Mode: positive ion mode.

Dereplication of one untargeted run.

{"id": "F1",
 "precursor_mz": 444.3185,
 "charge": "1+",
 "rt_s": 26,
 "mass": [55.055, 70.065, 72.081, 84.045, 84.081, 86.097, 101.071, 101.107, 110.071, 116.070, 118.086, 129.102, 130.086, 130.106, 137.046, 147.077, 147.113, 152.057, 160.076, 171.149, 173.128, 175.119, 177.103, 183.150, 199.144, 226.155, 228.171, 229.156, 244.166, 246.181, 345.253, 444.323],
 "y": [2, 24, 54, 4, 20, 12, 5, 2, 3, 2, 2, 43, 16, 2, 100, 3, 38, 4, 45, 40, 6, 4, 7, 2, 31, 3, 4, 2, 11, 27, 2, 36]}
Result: Ion C21H42N5O5+, likely [M+H]+ of C21H41N5O5; structure open. Likely class: Polypeptides. Confidence 0.94.
Ranked candidates for C21H41N5O5 [M+H]+: CC(C)C(N)C(=O)NC(C(=O)NC(C(=O)NC(CCCCN)C(=O)O)C(C)C)C(C)C (in silico) (0.16); not listed (0.84)
Annotated peaks: 70.065 = C4H8N+; 72.081 = C4H10N+; 84.081 = C5H10N+; 86.097 = C5H12N+; 101.071 = C4H9N2O+; 129.102 = C6H13N2O+; 130.086 = C6H12NO2+; 137.046 = C5H5N4O+; 147.113 = C6H15N2O2+; 160.076 = C10H10NO+; 171.149 = C9H19N2O+; 173.128 = C8H17N2O2+; 177.103 = C10H13N2O+; 199.144 = C10H19N2O2+; 228.171 = C11H22N3O2+; 244.166 = C11H22N3O3+; 246.181 = C11H24N3O3+; 444.323 = C21H42N5O5+ precursor

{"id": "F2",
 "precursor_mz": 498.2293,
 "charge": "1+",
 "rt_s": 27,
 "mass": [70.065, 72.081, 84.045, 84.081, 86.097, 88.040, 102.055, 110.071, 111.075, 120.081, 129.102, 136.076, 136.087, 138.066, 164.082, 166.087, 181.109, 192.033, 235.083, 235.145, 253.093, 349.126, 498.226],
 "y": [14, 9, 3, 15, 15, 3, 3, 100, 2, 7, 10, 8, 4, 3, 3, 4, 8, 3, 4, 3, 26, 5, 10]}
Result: Ion C20H32N7O8+, likely [M+H]+ of C20H31N7O8; structure open. Likely class: Polypeptides. Confidence 0.97.
Ranked candidates for C20H31N7O8 [M+H]+: CCC(C)C(NC(=O)C(CC(N)=O)NC(=O)C(CC(=O)O)NC(=O)C(N)Cc1cnc[nH]1)C(=O)O (in silico) (0.08); CC(C)CC(NC(=O)C(CC(N)=O)NC(=O)C(CC(=O)O)NC(=O)C(N)Cc1cnc[nH]1)C(=O)O (in silico) (0.06); not listed (0.86)
Annotated peaks: 70.065 = C4H8N+; 72.081 = C4H10N+; 84.081 = C5H10N+; 86.097 = C5H12N+; 110.071 = C5H8N3+; 120.081 = C8H10N+; 129.102 = C6H13N2O+; 136.076 = C8H10NO+; 181.109 = C8H13N4O+; 235.083 = C10H11N4O3+; 253.093 = C10H13N4O4+; 349.126 = C14H17N6O5+; 498.226 = C20H32N7O8+ precursor

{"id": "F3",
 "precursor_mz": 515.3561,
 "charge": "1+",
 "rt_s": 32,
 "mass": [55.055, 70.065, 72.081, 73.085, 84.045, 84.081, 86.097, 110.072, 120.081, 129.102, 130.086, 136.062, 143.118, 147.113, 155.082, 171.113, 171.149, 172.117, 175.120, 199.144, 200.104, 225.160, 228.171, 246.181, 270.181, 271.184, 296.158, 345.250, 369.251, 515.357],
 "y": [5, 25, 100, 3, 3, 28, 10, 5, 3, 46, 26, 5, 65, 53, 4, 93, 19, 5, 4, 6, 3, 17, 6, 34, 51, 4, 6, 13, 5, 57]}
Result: Ion C24H47N6O6+, likely [M+H]+ of C24H46N6O6; structure open. Likely class: Polypeptides. Confidence 0.99.
Ranked candidates for C24H46N6O6 [M+H]+: CC(N)C(=O)NC(C(=O)NC(C(=O)NC(C(=O)NC(CCCCN)C(=O)O)C(C)C)C(C)C)C(C)C (in silico) (0.18); not listed (0.82)
Annotated peaks: 55.055 = C4H7+; 70.065 = C4H8N+; 72.081 = C4H10N+; 84.081 = C5H10N+; 86.097 = C5H12N+; 110.072 = C5H8N3+; 129.102 = C6H13N2O+; 130.086 = C6H12NO2+; 136.062 = C5H6N5+; 143.118 = C7H15N2O+; 147.113 = C6H15N2O2+; 171.113 = C8H15N2O2+; 171.149 = C9H19N2O+; 199.144 = C10H19N2O2+; 225.160 = C12H21N2O2+; 228.171 = C11H22N3O2+; 246.181 = C11H24N3O3+; 270.181 = C13H24N3O3+; 345.250 = C16H33N4O4+; 515.357 = C24H47N6O6+ precursor

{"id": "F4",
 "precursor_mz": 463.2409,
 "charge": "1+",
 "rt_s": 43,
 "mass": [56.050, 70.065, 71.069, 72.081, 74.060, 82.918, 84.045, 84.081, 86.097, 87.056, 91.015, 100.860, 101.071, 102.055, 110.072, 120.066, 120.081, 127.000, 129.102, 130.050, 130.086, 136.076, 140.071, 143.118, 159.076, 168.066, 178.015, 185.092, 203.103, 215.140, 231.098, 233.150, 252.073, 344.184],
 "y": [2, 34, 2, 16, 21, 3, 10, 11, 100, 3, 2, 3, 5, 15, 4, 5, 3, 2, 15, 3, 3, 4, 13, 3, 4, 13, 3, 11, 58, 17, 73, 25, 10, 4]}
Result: Ion C19H35N4O9+, likely [M+H]+ of C19H34N4O9; structure open. Likely class: Polypeptides. Confidence 0.94.
Ranked candidates for C19H34N4O9 [M+H]+: CC(C)CC(NC(=O)C(CCC(=O)O)NC(=O)C(N)C(C)O)C(=O)NC(C(=O)O)C(C)O (in silico) (0.08); CCC(C)C(NC(=O)C(CCC(=O)O)NC(=O)C(N)C(C)O)C(=O)NC(C(=O)O)C(C)O (in silico) (0.04); not listed (0.88)
Annotated peaks: 70.065 = C4H8N+; 72.081 = C4H10N+; 74.060 = C3H8NO+; 84.045 = C4H6NO+; 84.081 = C5H10N+; 86.097 = C5H12N+; 101.071 = C4H9N2O+; 102.055 = C4H8NO2+; 120.066 = C4H10NO3+; 129.102 = C6H13N2O+; 140.071 = C7H10NO2+; 159.076 = C6H11N2O3+; 168.066 = C8H10NO3+; 185.092 = C8H13N2O3+; 203.103 = C8H15N2O4+; 215.140 = C10H19N2O3+; 231.098 = C9H15N2O5+; 233.150 = C10H21N2O4+

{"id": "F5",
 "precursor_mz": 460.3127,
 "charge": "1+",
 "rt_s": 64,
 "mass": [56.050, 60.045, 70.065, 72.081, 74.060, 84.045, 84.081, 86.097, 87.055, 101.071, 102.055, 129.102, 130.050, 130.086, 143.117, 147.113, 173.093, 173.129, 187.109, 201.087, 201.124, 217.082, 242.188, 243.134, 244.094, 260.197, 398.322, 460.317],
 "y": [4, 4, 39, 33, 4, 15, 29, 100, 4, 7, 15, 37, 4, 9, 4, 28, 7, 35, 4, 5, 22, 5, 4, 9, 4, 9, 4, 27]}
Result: Ion C21H42N5O6+, likely [M+H]+ of C21H41N5O6; structure open. Likely class: Polypeptides. Confidence 0.96.
Annotated peaks: 70.065 = C4H8N+; 72.081 = C4H10N+; 84.045 = C4H6NO+; 84.081 = C5H10N+; 86.097 = C5H12N+; 101.071 = C4H9N2O+; 102.055 = C4H8NO2+; 129.102 = C6H13N2O+; 130.086 = C6H12NO2+; 143.117 = C7H15N2O+; 147.113 = C6H15N2O2+; 173.093 = C7H13N2O3+; 173.129 = C8H17N2O2+; 201.087 = C8H13N2O4+; 201.124 = C9H17N2O3+; 217.082 = C8H13N2O5+; 243.134 = C11H19N2O4+; 260.197 = C12H26N3O3+; 460.317 = C21H42N5O6+ precursor

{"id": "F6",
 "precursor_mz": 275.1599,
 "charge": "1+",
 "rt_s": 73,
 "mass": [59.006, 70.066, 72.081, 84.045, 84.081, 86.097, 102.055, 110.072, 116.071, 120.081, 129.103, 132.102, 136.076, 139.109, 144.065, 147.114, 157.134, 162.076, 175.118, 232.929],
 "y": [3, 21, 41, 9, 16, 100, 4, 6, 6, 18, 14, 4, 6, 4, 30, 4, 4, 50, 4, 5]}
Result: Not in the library, but it fragments like Leu-Glu (CC(C)CC(N)C(=O)NC(CCC(=O)O)C(=O)O) offset by +14.0157 = +CH2. 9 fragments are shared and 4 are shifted. Ion C12H23N2O5+, neutral C12H22N2O5. Most simply one more CH2 (methylated form or homolog), position undetermined. The formula is firmer than the structure.
Annotated peaks: 70.066 = C4H8N+; 72.081 = C4H10N+; 84.045 = C4H6NO+; 84.081 = C5H10N+; 86.097 = C5H12N+; 102.055 = C4H8NO2+; 116.071 = C5H10NO2+; 129.103 = C6H13N2O+; 132.102 = C6H14NO2+; 136.076 = C8H10NO+; 144.065 = C6H10NO3+; 147.114 = C6H15N2O2+; 157.134 = C8H17N2O+; 162.076 = C6H12NO4+

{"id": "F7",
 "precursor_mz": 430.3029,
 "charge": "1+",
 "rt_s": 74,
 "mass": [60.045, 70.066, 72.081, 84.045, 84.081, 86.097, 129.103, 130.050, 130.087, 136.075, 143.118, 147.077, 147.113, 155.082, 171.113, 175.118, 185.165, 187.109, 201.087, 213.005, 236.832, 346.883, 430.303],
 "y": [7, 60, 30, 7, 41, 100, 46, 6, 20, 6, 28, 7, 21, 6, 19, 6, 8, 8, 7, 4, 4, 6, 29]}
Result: Ion C20H40N5O5+, likely [M+H]+ of C20H39N5O5; structure open. Likely class: Polypeptides. Confidence 0.97.
Annotated peaks: 60.045 = C2H6NO+; 70.066 = C4H8N+; 72.081 = C4H10N+; 84.045 = C4H6NO+; 84.081 = C5H10N+; 86.097 = C5H12N+; 129.103 = C6H13N2O+; 130.050 = C5H8NO3+; 130.087 = C6H12NO2+; 136.075 = C8H10NO+; 143.118 = C7H15N2O+; 147.077 = C5H11N2O3+; 147.113 = C6H15N2O2+; 155.082 = C7H11N2O2+; 171.113 = C8H15N2O2+; 185.165 = C10H21N2O+; 187.109 = C8H15N2O3+; 201.087 = C8H13N2O4+; 430.303 = C20H40N5O5+ precursor

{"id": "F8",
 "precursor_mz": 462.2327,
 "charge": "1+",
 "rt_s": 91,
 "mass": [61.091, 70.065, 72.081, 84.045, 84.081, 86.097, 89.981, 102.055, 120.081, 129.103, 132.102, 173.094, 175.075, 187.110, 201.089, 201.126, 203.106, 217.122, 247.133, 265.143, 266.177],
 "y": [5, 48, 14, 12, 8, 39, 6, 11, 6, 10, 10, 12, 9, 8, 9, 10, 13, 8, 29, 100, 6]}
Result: Ion formula C21H36NO10+; adduct and structure open. Confidence 0.92.
Annotated peaks: 175.075 = C11H11O2+; 203.106 = C13H15O2+; 217.122 = C14H17O2+; 247.133 = C15H19O3+; 265.143 = C15H21O4+

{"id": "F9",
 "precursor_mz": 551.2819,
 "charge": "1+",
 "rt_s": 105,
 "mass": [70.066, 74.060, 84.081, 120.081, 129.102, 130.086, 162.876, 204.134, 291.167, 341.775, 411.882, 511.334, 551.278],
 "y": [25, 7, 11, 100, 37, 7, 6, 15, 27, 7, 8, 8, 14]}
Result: Ion C25H39N6O8+, likely [M+H]+ of C25H38N6O8; structure open. Likely class: Polypeptides. Confidence 0.96.
Ranked candidates for C25H38N6O8 [M+H]+: CC(=O)NC(C)C(=O)NC(Cc1ccccc1)C(=O)NC(CO)C(=O)NCC(=O)NC(CCCCN)C(=O)O (in silico) (0.21); not listed (0.79)
Annotated peaks: 70.066 = C4H8N+; 74.060 = C3H8NO+; 84.081 = C5H10N+; 120.081 = C8H10N+; 129.102 = C6H13N2O+; 130.086 = C6H12NO2+; 204.134 = C8H18N3O3+; 291.167 = C11H23N4O5+; 551.278 = C25H39N6O8+ precursor

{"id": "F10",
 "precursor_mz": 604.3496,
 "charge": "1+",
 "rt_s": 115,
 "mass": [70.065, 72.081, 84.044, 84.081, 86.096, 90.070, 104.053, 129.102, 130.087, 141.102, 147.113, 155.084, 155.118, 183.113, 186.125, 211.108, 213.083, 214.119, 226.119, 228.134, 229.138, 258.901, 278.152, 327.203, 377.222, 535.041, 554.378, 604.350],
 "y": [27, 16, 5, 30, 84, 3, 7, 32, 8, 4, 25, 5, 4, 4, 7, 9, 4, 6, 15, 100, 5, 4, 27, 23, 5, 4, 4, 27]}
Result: Ion C26H50N7O7S+, likely [M+H]+ of C26H49N7O7S; structure open. Confidence 0.93.
Annotated peaks: 70.065 = C4H8N+; 72.081 = C4H10N+; 84.044 = C4H6NO+; 84.081 = C5H10N+; 86.096 = C5H12N+; 104.053 = C4H10NS+; 129.102 = C6H13N2O+; 130.087 = C6H12NO2+; 141.102 = C7H13N2O+; 147.113 = C6H15N2O2+; 183.113 = C9H15N2O2+; 211.108 = C10H15N2O3+; 214.119 = C9H16N3O3+; 226.119 = C10H16N3O3+; 228.134 = C10H18N3O3+; 327.203 = C15H27N4O4+; 604.350 = C26H50N7O7S+ precursor

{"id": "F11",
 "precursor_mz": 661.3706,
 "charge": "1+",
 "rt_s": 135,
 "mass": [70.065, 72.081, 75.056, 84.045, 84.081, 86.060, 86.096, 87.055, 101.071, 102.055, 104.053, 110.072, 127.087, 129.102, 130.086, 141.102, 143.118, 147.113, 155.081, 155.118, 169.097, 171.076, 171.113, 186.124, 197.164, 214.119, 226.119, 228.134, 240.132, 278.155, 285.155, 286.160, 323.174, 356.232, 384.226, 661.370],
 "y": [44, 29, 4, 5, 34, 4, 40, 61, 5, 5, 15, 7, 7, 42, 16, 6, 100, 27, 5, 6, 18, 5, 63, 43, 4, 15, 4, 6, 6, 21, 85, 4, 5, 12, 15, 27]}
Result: Ion C28H53N8O8S+, likely [M+H]+ of C28H52N8O8S; structure open. Likely class: Carboxylic acids and derivatives. Confidence 0.91.
Annotated peaks: 70.065 = C4H8N+; 72.081 = C4H10N+; 75.056 = C2H7N2O+; 84.045 = C4H6NO+; 84.081 = C5H10N+; 86.096 = C5H12N+; 87.055 = C3H7N2O+; 101.071 = C4H9N2O+; 102.055 = C4H8NO2+; 104.053 = C4H10NS+; 110.072 = C5H8N3+; 127.087 = C6H11N2O+; 129.102 = C6H13N2O+; 130.086 = C6H12NO2+; 141.102 = C7H13N2O+; 143.118 = C7H15N2O+; 147.113 = C6H15N2O2+; 155.081 = C7H11N2O2+; 155.118 = C8H15N2O+; 171.076 = C7H11N2O3+; 171.113 = C8H15N2O2+; 186.124 = C8H16N3O2+; 214.119 = C9H16N3O3+; 228.134 = C10H18N3O3+; 661.370 = C28H53N8O8S+ precursor

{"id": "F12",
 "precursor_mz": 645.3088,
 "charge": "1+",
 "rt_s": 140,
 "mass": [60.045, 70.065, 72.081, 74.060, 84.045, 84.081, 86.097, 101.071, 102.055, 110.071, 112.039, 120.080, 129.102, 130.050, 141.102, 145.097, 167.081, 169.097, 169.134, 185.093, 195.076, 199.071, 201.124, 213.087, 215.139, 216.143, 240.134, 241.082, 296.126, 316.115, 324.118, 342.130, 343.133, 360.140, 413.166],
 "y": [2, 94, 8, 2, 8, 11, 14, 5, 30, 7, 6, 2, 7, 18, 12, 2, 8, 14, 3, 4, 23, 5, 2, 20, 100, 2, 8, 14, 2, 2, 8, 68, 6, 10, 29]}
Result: Ion C27H45N6O12+, likely [M+H]+ of C27H44N6O12; structure open. Likely class: Polypeptides. Confidence 0.90.
Annotated peaks: 70.065 = C4H8N+; 72.081 = C4H10N+; 84.045 = C4H6NO+; 84.081 = C5H10N+; 86.097 = C5H12N+; 101.071 = C4H9N2O+; 102.055 = C4H8NO2+; 110.071 = C5H8N3+; 112.039 = C5H6NO2+; 129.102 = C6H13N2O+; 130.050 = C5H8NO3+; 141.102 = C7H13N2O+; 167.081 = C8H11N2O2+; 169.097 = C8H13N2O2+; 185.093 = C8H13N2O3+; 195.076 = C9H11N2O3+; 199.071 = C8H11N2O4+; 213.087 = C9H13N2O4+; 215.139 = C10H19N2O3+; 240.134 = C11H18N3O3+; 241.082 = C10H13N2O5+; 324.118 = C14H18N3O6+; 342.130 = C14H20N3O7+; 360.140 = C14H22N3O8+
